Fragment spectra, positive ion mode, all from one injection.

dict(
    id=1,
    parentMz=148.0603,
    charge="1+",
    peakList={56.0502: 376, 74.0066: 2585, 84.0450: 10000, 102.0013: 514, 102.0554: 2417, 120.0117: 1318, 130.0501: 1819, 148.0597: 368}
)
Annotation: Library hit: glutamic acid; C5H9NO4; [M+H]+; NC(CCC(=O)O)C(=O)O. Class: Organic acids and derivatives > Carboxylic acids and derivatives. Retention time: 29 s.
Peak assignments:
- 56.0502 C3H6N+ (C2H4O4 lost)
- 84.0450 C4H6NO+ (CH2O2 + H2O lost)
- 102.0554 C4H8NO2+ (CH2O2 lost)
- 130.0501 C5H8NO3+ (H2O lost)
- 148.0597 C5H10NO4+ (precursor)

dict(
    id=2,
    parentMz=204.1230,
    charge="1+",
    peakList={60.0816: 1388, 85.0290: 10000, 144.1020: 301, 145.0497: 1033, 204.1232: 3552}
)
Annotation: Ion formula C9H18NO4+; adduct and structure open. Class: Carboxylic acids and derivatives. Retention time: 30 s.
Peak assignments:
- 60.0816 C3H10N+
- 85.0290 C4H5O2+
- 145.0497 C6H9O4+ (C3H9N lost)
- 204.1232 C9H18NO4+ (precursor)

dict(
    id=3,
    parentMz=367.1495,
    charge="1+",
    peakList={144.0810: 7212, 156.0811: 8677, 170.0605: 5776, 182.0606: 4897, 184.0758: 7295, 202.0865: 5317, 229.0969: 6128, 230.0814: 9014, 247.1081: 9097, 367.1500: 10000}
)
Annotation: Formula C17H22N2O7 ([M+H]+), rings plus double bonds: 8. No structure assigned. Retention time: 33 s.
Peak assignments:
- 144.0810 C10H10N+
- 156.0811 C11H10N+
- 170.0605 C11H8NO+
- 182.0606 C12H8NO+
- 184.0758 C12H10NO+
- 202.0865 C12H12NO2+
- 230.0814 C13H12NO3+
- 247.1081 C13H15N2O3+
- 367.1500 C17H23N2O7+ (precursor)

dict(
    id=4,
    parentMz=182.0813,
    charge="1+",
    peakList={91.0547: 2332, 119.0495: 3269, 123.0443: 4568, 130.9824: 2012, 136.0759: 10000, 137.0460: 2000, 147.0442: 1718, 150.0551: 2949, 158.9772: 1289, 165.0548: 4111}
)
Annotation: Tentative: Tyrosine (C9H11NO3, [M+H]+), NC(Cc1ccc(O)cc1)C(=O)O, or a close isomer. (Organic acids and derivatives / Carboxylic acids and derivatives). Retention time: 32 s.
Peak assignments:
- 91.0547 C7H7+ (C2H5NO3 lost)
- 119.0495 C8H7O+ (CH5NO2 lost)
- 123.0443 C7H7O2+ (C2H5NO lost)
- 136.0759 C8H10NO+ (CH2O2 lost)
- 147.0442 C9H7O2+ (H2O + NH3 lost)
- 165.0548 C9H9O3+ (NH3 lost)

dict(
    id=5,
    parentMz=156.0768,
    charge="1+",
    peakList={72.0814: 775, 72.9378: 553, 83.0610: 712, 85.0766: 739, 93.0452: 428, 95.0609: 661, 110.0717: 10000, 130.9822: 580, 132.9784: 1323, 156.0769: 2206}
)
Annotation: [M+H]+ of C6H9N3O2. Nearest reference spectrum histidine, NC(Cc1cnc[nH]1)C(=O)O; the fit is partial, so an isomer is as likely. (Organic acids and derivatives > Carboxylic acids and derivatives). Retention time: 26 s.
Peak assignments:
- 83.0610 C4H7N2+ (C2H3NO2 lost)
- 93.0452 C5H5N2+ (CH5NO2 lost)
- 95.0609 C5H7N2+ (CH3NO2 lost)
- 110.0717 C5H8N3+ (CH2O2 lost)
- 156.0769 C6H10N3O2+ (precursor)

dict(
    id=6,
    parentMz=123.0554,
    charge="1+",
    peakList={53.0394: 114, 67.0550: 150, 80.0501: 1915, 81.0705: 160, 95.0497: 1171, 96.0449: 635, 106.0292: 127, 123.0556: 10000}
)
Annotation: Tentative: Nicotinamide (C6H6N2O, [M+H]+), c1ccncc1C(=N)O, or a close isomer. Ambiguous: Isonicotinamide (NC(=O)c1ccncc1) fits too. Belongs to Organoheterocyclic compounds > Pyridines and derivatives. Retention time: 30 s.
Peak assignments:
- 53.0394 C4H5+ (C2H2N2O lost)
- 80.0501 C5H6N+ (HNCO lost)
- 96.0449 C5H6NO+ (HCN lost)
- 106.0292 C6H4NO+ (NH3 lost)
- 123.0556 C6H7N2O+ (precursor)

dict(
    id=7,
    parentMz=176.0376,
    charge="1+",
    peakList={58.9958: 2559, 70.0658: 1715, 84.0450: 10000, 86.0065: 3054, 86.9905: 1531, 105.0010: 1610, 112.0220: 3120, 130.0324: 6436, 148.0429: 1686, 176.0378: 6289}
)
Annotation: Ion formula C6H10NO3S+; adduct and structure open. Class: Carboxylic acids and derivatives. Retention time: 24 s.
Peak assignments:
- 58.9958 C2H3S+
- 70.0658 C4H8N+
- 84.0450 C4H6NO+ (C2H4O2S lost)
- 86.0065 C3H4NS+ (C3H6O3 lost)
- 86.9905 C3H3OS+ (C3H7NO2 lost)
- 105.0010 C3H5O2S+ (C3H5NO lost)
- 112.0220 C5H6NS+ (CH2O2 + H2O lost)
- 130.0324 C5H8NOS+ (CH2O2 lost)
- 148.0429 C5H10NO2S+ (CO lost)
- 176.0378 C6H10NO3S+ (precursor)

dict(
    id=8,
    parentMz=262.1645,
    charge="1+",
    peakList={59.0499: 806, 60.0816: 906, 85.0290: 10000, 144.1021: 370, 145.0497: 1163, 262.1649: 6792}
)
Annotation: Level 3: CAR 5:0;O | C12H23NO5 | [M+H]+. Retention time: 29 s.
Peak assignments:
- 59.0499 C3H7O+
- 60.0816 C3H10N+
- 85.0290 C4H5O2+
- 145.0497 C6H9O4+
- 262.1649 C12H24NO5+ (precursor)

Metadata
Instrument: Q Exactive Plus
Preparation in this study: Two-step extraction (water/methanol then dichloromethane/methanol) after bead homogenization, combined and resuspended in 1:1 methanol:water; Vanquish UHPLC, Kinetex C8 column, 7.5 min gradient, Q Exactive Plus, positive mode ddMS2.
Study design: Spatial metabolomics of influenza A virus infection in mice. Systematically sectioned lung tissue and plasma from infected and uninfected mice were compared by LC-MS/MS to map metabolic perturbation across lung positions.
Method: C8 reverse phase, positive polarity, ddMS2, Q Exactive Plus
Run type: pooled QC
Dataset: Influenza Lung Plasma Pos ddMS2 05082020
